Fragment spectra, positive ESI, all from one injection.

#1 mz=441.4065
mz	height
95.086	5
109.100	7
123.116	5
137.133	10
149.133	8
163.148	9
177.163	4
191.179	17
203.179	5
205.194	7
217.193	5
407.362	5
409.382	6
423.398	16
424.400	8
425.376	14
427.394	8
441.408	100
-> Ion C31H53O+, likely [M+H]+ of C31H52O; structure open. (p = 0.89). Observed at 16.8 min.
Peak assignments: m/z 441.408 C31H53O+ (precursor) | m/z 427.394 C30H51O+ (loss of CH2) | m/z 425.376 C30H49O+ (loss of CH4) | m/z 423.398 C31H51+ (loss of H2O) | m/z 409.382 C30H49+ (loss of CH4O) | m/z 407.362 C30H47+ (loss of CH6O) | m/z 217.193 C16H25+ | m/z 205.194 C15H25+ | m/z 203.179 C15H23+ | m/z 191.179 C14H23+ | m/z 177.163 C13H21+ | m/z 163.148 C12H19+ | m/z 149.133 C11H17+ | m/z 137.133 C10H17+ | m/z 123.116 C9H15+ | m/z 109.100 C8H13+ | m/z 95.086 C7H11+

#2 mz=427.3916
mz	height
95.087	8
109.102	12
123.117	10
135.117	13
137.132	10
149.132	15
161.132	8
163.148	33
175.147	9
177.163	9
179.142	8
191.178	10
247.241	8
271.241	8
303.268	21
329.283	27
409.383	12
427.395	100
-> The ion is C30H51O+. (p = 1.00). Observed at 16.4 min.
Peak assignments: m/z 427.395 C30H51O+ (precursor) | m/z 409.383 C30H49+ (loss of H2O) | m/z 329.283 C23H37O+ (loss of C7H14) | m/z 303.268 C21H35O+ (loss of C9H16) | m/z 271.241 C20H31+ (loss of C10H20O) | m/z 247.241 C18H31+ (loss of C12H20O) | m/z 191.178 C14H23+ | m/z 179.142 C12H19O+ | m/z 177.163 C13H21+ | m/z 175.147 C13H19+ | m/z 163.148 C12H19+ | m/z 161.132 C12H17+ | m/z 149.132 C11H17+ | m/z 137.132 C10H17+ | m/z 135.117 C10H15+ | m/z 123.117 C9H15+ | m/z 109.102 C8H13+ | m/z 95.087 C7H11+

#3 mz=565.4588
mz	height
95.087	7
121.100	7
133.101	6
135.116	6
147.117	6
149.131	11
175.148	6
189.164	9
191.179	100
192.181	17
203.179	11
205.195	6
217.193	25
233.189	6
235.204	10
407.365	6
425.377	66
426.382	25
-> Ion C38H61O3+, likely [M+H]+ of C38H60O3; structure open. Likely class: Prenol lipids. (p = 0.96). Observed at 16.4 min.
Peak assignments: m/z 425.377 C30H49O+ (loss of C8H12O2) | m/z 407.365 C30H47+ (loss of C8H14O3) | m/z 235.204 C16H27O+ | m/z 233.189 C16H25O+ | m/z 217.193 C16H25+ | m/z 205.195 C15H25+ | m/z 203.179 C15H23+ | m/z 191.179 C14H23+ | m/z 189.164 C14H21+ | m/z 175.148 C13H19+ | m/z 149.131 C11H17+ | m/z 147.117 C11H15+ | m/z 135.116 C10H15+ | m/z 133.101 C10H13+ | m/z 121.100 C9H13+ | m/z 95.087 C7H11+

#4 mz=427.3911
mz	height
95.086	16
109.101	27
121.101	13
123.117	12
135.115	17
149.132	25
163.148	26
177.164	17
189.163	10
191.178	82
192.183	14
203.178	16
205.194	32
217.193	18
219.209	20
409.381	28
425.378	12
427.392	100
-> The ion is C30H51O+. (p = 1.00). Observed at 16.7 min.
Peak assignments: m/z 427.392 C30H51O+ (precursor) | m/z 409.381 C30H49+ (loss of H2O) | m/z 219.209 C16H27+ | m/z 217.193 C16H25+ | m/z 205.194 C15H25+ | m/z 203.178 C15H23+ | m/z 191.178 C14H23+ | m/z 189.163 C14H21+ | m/z 177.164 C13H21+ | m/z 163.148 C12H19+ | m/z 149.132 C11H17+ | m/z 135.115 C10H15+ | m/z 123.117 C9H15+ | m/z 121.101 C9H13+ | m/z 109.101 C8H13+ | m/z 95.086 C7H11+

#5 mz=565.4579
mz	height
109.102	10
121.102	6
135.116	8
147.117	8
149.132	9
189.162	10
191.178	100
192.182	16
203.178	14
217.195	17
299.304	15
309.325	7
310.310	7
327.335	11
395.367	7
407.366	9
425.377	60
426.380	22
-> Ion C38H61O3+, likely [M+H]+ of C38H60O3; structure open. Likely class: Prenol lipids. (p = 0.95). Observed at 16.7 min.
Peak assignments: m/z 425.377 C30H49O+ (loss of C8H12O2) | m/z 407.366 C30H47+ (loss of C8H14O3) | m/z 395.367 C29H47+ (loss of C9H14O3) | m/z 217.195 C16H25+ | m/z 203.178 C15H23+ | m/z 191.178 C14H23+ | m/z 189.162 C14H21+ | m/z 149.132 C11H17+ | m/z 147.117 C11H15+ | m/z 135.116 C10H15+ | m/z 121.102 C9H13+ | m/z 109.102 C8H13+

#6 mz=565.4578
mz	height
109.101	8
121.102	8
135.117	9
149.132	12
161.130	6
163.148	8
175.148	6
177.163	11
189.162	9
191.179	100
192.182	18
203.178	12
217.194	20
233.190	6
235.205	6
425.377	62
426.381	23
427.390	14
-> Ion C38H61O3+, likely [M+H]+ of C38H60O3; structure open. Likely class: Prenol lipids. (p = 0.96). Observed at 16.2 min.
Peak assignments: m/z 427.390 C30H51O+ (loss of C8H10O2) | m/z 425.377 C30H49O+ (loss of C8H12O2) | m/z 235.205 C16H27O+ | m/z 233.190 C16H25O+ | m/z 217.194 C16H25+ | m/z 203.178 C15H23+ | m/z 191.179 C14H23+ | m/z 189.162 C14H21+ | m/z 177.163 C13H21+ | m/z 175.148 C13H19+ | m/z 163.148 C12H19+ | m/z 161.130 C12H17+ | m/z 149.132 C11H17+ | m/z 135.117 C10H15+ | m/z 121.102 C9H13+ | m/z 109.101 C8H13+

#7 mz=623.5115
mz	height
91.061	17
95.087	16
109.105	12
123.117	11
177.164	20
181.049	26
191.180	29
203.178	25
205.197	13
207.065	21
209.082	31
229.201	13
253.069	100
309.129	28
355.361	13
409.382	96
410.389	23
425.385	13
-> No annotation. Observed at 16.3 min.

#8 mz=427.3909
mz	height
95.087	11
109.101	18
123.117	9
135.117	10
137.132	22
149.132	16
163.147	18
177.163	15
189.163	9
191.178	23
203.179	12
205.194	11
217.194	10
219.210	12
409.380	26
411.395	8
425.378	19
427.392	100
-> Ion C30H51O+, likely [M+H]+ of C30H50O; structure open. Likely class: Prenol lipids. (p = 0.84). Observed at 16.6 min.
Peak assignments: m/z 427.392 C30H51O+ (precursor) | m/z 409.380 C30H49+ (loss of H2O) | m/z 219.210 C16H27+ | m/z 217.194 C16H25+ | m/z 205.194 C15H25+ | m/z 203.179 C15H23+ | m/z 191.178 C14H23+ | m/z 189.163 C14H21+ | m/z 177.163 C13H21+ | m/z 163.147 C12H19+ | m/z 149.132 C11H17+ | m/z 137.132 C10H17+ | m/z 135.117 C10H15+ | m/z 123.117 C9H15+ | m/z 109.101 C8H13+ | m/z 95.087 C7H11+

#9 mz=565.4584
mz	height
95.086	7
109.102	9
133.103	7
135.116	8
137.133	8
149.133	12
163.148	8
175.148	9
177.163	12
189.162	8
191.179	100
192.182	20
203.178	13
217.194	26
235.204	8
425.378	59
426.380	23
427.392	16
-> Ion C38H61O3+, likely [M+H]+ of C38H60O3; structure open. Likely class: Prenol lipids. (p = 0.96). Observed at 16.1 min.
Peak assignments: m/z 427.392 C30H51O+ (loss of C8H10O2) | m/z 425.378 C30H49O+ (loss of C8H12O2) | m/z 235.204 C16H27O+ | m/z 217.194 C16H25+ | m/z 203.178 C15H23+ | m/z 191.179 C14H23+ | m/z 189.162 C14H21+ | m/z 177.163 C13H21+ | m/z 175.148 C13H19+ | m/z 163.148 C12H19+ | m/z 149.133 C11H17+ | m/z 137.133 C10H17+ | m/z 135.116 C10H15+ | m/z 133.103 C10H13+ | m/z 109.102 C8H13+ | m/z 95.086 C7H11+

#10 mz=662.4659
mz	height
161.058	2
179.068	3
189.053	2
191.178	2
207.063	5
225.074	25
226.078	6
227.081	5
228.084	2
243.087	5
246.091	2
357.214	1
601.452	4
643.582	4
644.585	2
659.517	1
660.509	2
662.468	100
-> Unknown. Observed at 16.8 min.

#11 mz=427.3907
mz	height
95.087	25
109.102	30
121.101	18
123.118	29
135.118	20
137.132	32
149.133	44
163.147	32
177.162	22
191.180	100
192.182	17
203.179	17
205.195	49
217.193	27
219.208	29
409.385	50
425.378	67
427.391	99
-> The ion is C30H51O+. (p = 1.00). Observed at 16.1 min.
Peak assignments: m/z 427.391 C30H51O+ (precursor) | m/z 409.385 C30H49+ (loss of H2O) | m/z 219.208 C16H27+ | m/z 217.193 C16H25+ | m/z 205.195 C15H25+ | m/z 203.179 C15H23+ | m/z 191.180 C14H23+ | m/z 177.162 C13H21+ | m/z 163.147 C12H19+ | m/z 149.133 C11H17+ | m/z 137.132 C10H17+ | m/z 135.118 C10H15+ | m/z 123.118 C9H15+ | m/z 121.101 C9H13+ | m/z 109.102 C8H13+ | m/z 95.087 C7H11+

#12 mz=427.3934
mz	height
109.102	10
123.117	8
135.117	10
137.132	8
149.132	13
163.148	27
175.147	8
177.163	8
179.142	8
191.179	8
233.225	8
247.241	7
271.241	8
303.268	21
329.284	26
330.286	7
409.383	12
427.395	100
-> The ion is C30H51O+. (p = 1.00). Observed at 16.4 min.
Peak assignments: m/z 427.395 C30H51O+ (precursor) | m/z 409.383 C30H49+ (loss of H2O) | m/z 329.284 C23H37O+ (loss of C7H14) | m/z 303.268 C21H35O+ (loss of C9H16) | m/z 271.241 C20H31+ (loss of C10H20O) | m/z 247.241 C18H31+ (loss of C12H20O) | m/z 233.225 C17H29+ (loss of C13H22O) | m/z 191.179 C14H23+ | m/z 179.142 C12H19O+ | m/z 177.163 C13H21+ | m/z 175.147 C13H19+ | m/z 163.148 C12H19+ | m/z 149.132 C11H17+ | m/z 137.132 C10H17+ | m/z 135.117 C10H15+ | m/z 123.117 C9H15+ | m/z 109.102 C8H13+

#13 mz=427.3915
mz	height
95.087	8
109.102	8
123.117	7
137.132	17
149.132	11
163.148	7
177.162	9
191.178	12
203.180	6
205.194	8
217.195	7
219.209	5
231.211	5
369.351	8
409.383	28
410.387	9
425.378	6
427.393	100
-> The ion is C30H51O+. Likely class: Prenol lipids. (p = 1.00). Observed at 16.2 min.
Peak assignments: m/z 427.393 C30H51O+ (precursor) | m/z 409.383 C30H49+ (loss of H2O) | m/z 369.351 C27H45+ (loss of C3H6O) | m/z 231.211 C17H27+ (loss of C13H24O) | m/z 219.209 C16H27+ | m/z 217.195 C16H25+ | m/z 205.194 C15H25+ | m/z 203.180 C15H23+ | m/z 191.178 C14H23+ | m/z 177.162 C13H21+ | m/z 163.148 C12H19+ | m/z 149.132 C11H17+ | m/z 137.132 C10H17+ | m/z 123.117 C9H15+ | m/z 109.102 C8H13+ | m/z 95.087 C7H11+

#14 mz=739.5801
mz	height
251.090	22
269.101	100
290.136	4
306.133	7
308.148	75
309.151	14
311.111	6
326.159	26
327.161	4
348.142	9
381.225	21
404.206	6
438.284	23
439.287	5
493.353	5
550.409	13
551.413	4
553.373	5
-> No annotation. Observed at 16.6 min.

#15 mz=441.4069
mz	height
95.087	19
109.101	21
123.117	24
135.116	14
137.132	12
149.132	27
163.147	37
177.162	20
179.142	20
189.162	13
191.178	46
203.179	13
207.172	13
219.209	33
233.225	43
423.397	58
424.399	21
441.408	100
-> The ion is C31H53O+. (p = 1.00). Observed at 17.0 min.
Peak assignments: m/z 441.408 C31H53O+ (precursor) | m/z 423.397 C31H51+ (loss of H2O) | m/z 233.225 C17H29+ | m/z 219.209 C16H27+ | m/z 207.172 C14H23O+ | m/z 203.179 C15H23+ | m/z 191.178 C14H23+ | m/z 189.162 C14H21+ | m/z 179.142 C12H19O+ | m/z 177.162 C13H21+ | m/z 163.147 C12H19+ | m/z 149.132 C11H17+ | m/z 137.132 C10H17+ | m/z 135.116 C10H15+ | m/z 123.117 C9H15+ | m/z 109.101 C8H13+ | m/z 95.087 C7H11+

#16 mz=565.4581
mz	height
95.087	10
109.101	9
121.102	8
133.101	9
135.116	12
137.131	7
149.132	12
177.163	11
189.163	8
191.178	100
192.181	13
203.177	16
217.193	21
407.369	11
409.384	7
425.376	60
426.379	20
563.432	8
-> Ion C38H61O3+, likely [M+H]+ of C38H60O3; structure open. (p = 0.96). Observed at 16.8 min.
Peak assignments: m/z 425.376 C30H49O+ (loss of C8H12O2) | m/z 409.384 C30H49+ (loss of C8H12O3) | m/z 407.369 C30H47+ (loss of C8H14O3) | m/z 217.193 C16H25+ | m/z 203.177 C15H23+ | m/z 191.178 C14H23+ | m/z 189.163 C14H21+ | m/z 177.163 C13H21+ | m/z 149.132 C11H17+ | m/z 137.131 C10H17+ | m/z 135.116 C10H15+ | m/z 133.101 C10H13+ | m/z 121.102 C9H13+ | m/z 109.101 C8H13+ | m/z 95.087 C7H11+

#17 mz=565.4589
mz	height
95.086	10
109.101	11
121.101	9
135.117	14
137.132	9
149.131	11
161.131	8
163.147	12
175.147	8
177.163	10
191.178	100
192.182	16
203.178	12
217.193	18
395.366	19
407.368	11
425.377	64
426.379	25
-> Ion C38H61O3+, likely [M+H]+ of C38H60O3; structure open. Likely class: Prenol lipids. (p = 0.95). Observed at 16.8 min.
Peak assignments: m/z 425.377 C30H49O+ (loss of C8H12O2) | m/z 407.368 C30H47+ (loss of C8H14O3) | m/z 395.366 C29H47+ (loss of C9H14O3) | m/z 217.193 C16H25+ | m/z 203.178 C15H23+ | m/z 191.178 C14H23+ | m/z 177.163 C13H21+ | m/z 175.147 C13H19+ | m/z 163.147 C12H19+ | m/z 161.131 C12H17+ | m/z 149.131 C11H17+ | m/z 137.132 C10H17+ | m/z 135.117 C10H15+ | m/z 121.101 C9H13+ | m/z 109.101 C8H13+ | m/z 95.086 C7H11+

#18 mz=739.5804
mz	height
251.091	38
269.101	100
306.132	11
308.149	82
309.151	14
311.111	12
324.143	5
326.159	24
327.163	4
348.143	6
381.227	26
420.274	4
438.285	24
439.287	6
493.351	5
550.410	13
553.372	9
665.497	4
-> Unassigned. Observed at 16.6 min.

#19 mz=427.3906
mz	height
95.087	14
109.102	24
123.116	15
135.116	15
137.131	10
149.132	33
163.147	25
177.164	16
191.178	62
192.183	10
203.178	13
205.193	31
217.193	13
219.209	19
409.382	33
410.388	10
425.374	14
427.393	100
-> The ion is C30H51O+. Likely class: Prenol lipids. (p = 1.00). Observed at 16.7 min.
Peak assignments: m/z 427.393 C30H51O+ (precursor) | m/z 409.382 C30H49+ (loss of H2O) | m/z 219.209 C16H27+ | m/z 217.193 C16H25+ | m/z 205.193 C15H25+ | m/z 203.178 C15H23+ | m/z 191.178 C14H23+ | m/z 177.164 C13H21+ | m/z 163.147 C12H19+ | m/z 149.132 C11H17+ | m/z 137.131 C10H17+ | m/z 135.116 C10H15+ | m/z 123.116 C9H15+ | m/z 109.102 C8H13+ | m/z 95.087 C7H11+

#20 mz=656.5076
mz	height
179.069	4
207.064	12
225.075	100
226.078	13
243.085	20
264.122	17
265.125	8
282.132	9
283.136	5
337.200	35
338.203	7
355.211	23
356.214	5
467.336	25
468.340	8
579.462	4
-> Ion C37H70NO8+, likely [M+NH4]+ of C37H66O8; structure open. Likely class: Carboxylic acids and derivatives. (p = 0.94). Observed at 16.9 min.
Peak assignments: m/z 579.462 C35H63O6+ (loss of C2H7NO2) | m/z 467.336 C27H47O6+ (loss of C10H23NO2) | m/z 355.211 C19H31O6+ | m/z 337.200 C19H29O5+ | m/z 283.136 C11H23O8+ | m/z 282.132 C14H20NO5+ | m/z 264.122 C14H18NO4+ | m/z 243.085 C11H15O6+ | m/z 225.075 C11H13O5+ | m/z 207.064 C11H11O4+

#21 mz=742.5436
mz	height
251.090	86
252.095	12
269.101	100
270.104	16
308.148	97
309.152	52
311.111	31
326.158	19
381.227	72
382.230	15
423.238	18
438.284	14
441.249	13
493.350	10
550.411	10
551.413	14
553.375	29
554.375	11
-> Not annotated. Observed at 16.7 min.

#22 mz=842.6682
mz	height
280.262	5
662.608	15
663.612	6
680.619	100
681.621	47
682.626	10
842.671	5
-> The ion is C48H92NO10+. Likely class: Sphingolipids. (p = 0.99). Observed at 16.9 min.
Peak assignments: m/z 842.671 C48H92NO10+ (precursor) | m/z 680.619 C42H82NO5+ (loss of C6H10O5) | m/z 662.608 C42H80NO4+ (loss of C6H12O6) | m/z 280.262 C18H34NO+

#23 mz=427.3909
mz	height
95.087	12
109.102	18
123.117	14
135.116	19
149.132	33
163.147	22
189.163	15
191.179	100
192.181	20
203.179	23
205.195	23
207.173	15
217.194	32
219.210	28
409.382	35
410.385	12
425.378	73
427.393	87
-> Ion C30H51O+, likely [M+H]+ of C30H50O; structure open. (p = 0.86). Observed at 16.3 min.
Peak assignments: m/z 427.393 C30H51O+ (precursor) | m/z 409.382 C30H49+ (loss of H2O) | m/z 219.210 C16H27+ | m/z 217.194 C16H25+ | m/z 207.173 C14H23O+ | m/z 205.195 C15H25+ | m/z 203.179 C15H23+ | m/z 191.179 C14H23+ | m/z 189.163 C14H21+ | m/z 163.147 C12H19+ | m/z 149.132 C11H17+ | m/z 135.116 C10H15+ | m/z 123.117 C9H15+ | m/z 109.102 C8H13+ | m/z 95.087 C7H11+

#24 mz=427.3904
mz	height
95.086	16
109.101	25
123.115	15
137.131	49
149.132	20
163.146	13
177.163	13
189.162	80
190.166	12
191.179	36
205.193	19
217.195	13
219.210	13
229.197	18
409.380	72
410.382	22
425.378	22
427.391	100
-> The ion is C30H51O+. (p = 1.00). Observed at 16.9 min.
Peak assignments: m/z 427.391 C30H51O+ (precursor) | m/z 409.380 C30H49+ (loss of H2O) | m/z 229.197 C17H25+ (loss of C13H26O) | m/z 219.210 C16H27+ | m/z 217.195 C16H25+ | m/z 205.193 C15H25+ | m/z 191.179 C14H23+ | m/z 189.162 C14H21+ | m/z 177.163 C13H21+ | m/z 163.146 C12H19+ | m/z 149.132 C11H17+ | m/z 137.131 C10H17+ | m/z 123.115 C9H15+ | m/z 109.101 C8H13+ | m/z 95.086 C7H11+

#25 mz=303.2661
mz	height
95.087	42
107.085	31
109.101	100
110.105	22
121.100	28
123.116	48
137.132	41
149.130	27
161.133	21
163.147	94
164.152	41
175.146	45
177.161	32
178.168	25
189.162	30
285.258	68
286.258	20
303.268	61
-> The ion is C21H35O+. (p = 0.93). Observed at 16.5 min.
Peak assignments: m/z 303.268 C21H35O+ (precursor) | m/z 285.258 C21H33+ (loss of H2O) | m/z 189.162 C14H21+ (loss of C7H14O) | m/z 175.146 C13H19+ (loss of C8H16O) | m/z 163.147 C12H19+ (loss of C9H16O) | m/z 161.133 C12H17+ (loss of C9H18O) | m/z 149.130 C11H17+ (loss of C10H18O) | m/z 137.132 C10H17+ (loss of C11H18O) | m/z 123.116 C9H15+ (loss of C12H20O) | m/z 121.100 C9H13+ (loss of C12H22O) | m/z 109.101 C8H13+ (loss of C13H22O) | m/z 107.085 C8H11+ (loss of C13H24O)

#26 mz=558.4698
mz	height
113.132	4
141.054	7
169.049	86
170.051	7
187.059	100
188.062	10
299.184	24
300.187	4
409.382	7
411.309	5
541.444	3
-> Ion C32H64NO6+, likely [M+NH4]+ of C32H60O6; structure open. Likely class: Fatty Acyls. (p = 0.99). Observed at 16.8 min.
Peak assignments: m/z 409.382 C30H49+ (loss of C2H15NO6) | m/z 299.184 C16H27O5+ | m/z 187.059 C8H11O5+ | m/z 169.049 C8H9O4+ | m/z 141.054 C7H9O3+ | m/z 113.132 C8H17+
Possible structures for C32H60O6 [M+NH4]+ (probability): tris(2-ethylhexyl) pentane-1,3,5-tricarboxylate, CCCCC(CC)COC(=O)CCC(CCC(=O)OCC(CC)CCCC)C(=O)OCC(CC)CCCC, p=0.07 | trioctyl pentane-1,1,1-tricarboxylate, CCCCCCCCOC(=O)C(CCCC)(C(=O)OCCCCCCCC)C(=O)OCCCCCCCC, p=0.03 | not listed, p=0.90

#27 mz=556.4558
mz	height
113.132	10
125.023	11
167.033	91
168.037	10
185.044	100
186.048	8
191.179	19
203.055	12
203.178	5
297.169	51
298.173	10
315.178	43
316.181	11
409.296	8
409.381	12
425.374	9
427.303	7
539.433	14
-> Ion C32H62NO6+, likely [M+NH4]+ of C32H58O6; structure open. (p = 0.97). Observed at 16.7 min.
Peak assignments: m/z 539.433 C32H59O6+ (loss of NH3) | m/z 427.303 C24H43O6+ (loss of C8H19N) | m/z 425.374 C30H49O+ (loss of C2H13NO5) | m/z 409.381 C30H49+ (loss of C2H13NO6) | m/z 315.178 C16H27O6+ | m/z 297.169 C16H25O5+ | m/z 203.178 C15H23+ | m/z 203.055 C8H11O6+ | m/z 191.179 C14H23+ | m/z 185.044 C8H9O5+ | m/z 167.033 C8H7O4+ | m/z 125.023 C6H5O3+ | m/z 113.132 C8H17+

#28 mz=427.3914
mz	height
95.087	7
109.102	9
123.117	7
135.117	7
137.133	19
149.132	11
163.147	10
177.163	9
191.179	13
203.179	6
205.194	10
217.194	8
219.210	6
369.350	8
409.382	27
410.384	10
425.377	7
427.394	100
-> The ion is C30H51O+. Likely class: Prenol lipids. (p = 1.00). Observed at 16.2 min.
Peak assignments: m/z 427.394 C30H51O+ (precursor) | m/z 409.382 C30H49+ (loss of H2O) | m/z 369.350 C27H45+ (loss of C3H6O) | m/z 219.210 C16H27+ | m/z 217.194 C16H25+ | m/z 205.194 C15H25+ | m/z 203.179 C15H23+ | m/z 191.179 C14H23+ | m/z 177.163 C13H21+ | m/z 163.147 C12H19+ | m/z 149.132 C11H17+ | m/z 137.133 C10H17+ | m/z 135.117 C10H15+ | m/z 123.117 C9H15+ | m/z 109.102 C8H13+ | m/z 95.087 C7H11+

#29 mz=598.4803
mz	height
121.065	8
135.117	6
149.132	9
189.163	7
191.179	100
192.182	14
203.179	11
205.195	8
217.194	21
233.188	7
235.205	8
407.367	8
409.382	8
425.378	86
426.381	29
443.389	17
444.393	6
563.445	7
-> Ion C38H64NO4+, likely [M+NH4]+ of C38H60O4; structure open. (p = 0.96). Observed at 16.3 min.
Peak assignments: m/z 563.445 C38H59O3+ (loss of H2O + NH3) | m/z 443.389 C30H51O2+ (loss of C8H13NO2) | m/z 425.378 C30H49O+ (loss of C8H15NO3) | m/z 409.382 C30H49+ (loss of C8H15NO4) | m/z 407.367 C30H47+ (loss of C8H17NO4) | m/z 235.205 C16H27O+ | m/z 233.188 C16H25O+ | m/z 217.194 C16H25+ | m/z 205.195 C15H25+ | m/z 203.179 C15H23+ | m/z 191.179 C14H23+ | m/z 189.163 C14H21+ | m/z 149.132 C11H17+ | m/z 135.117 C10H15+ | m/z 121.065 C8H9O+

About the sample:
Source given for the study: eudicotyledons
MS platform: Maxis II q-TOF
Preparation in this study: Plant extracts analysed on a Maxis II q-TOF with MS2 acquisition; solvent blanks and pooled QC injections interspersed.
Run details: material: main branch
Data set: Various plant parts
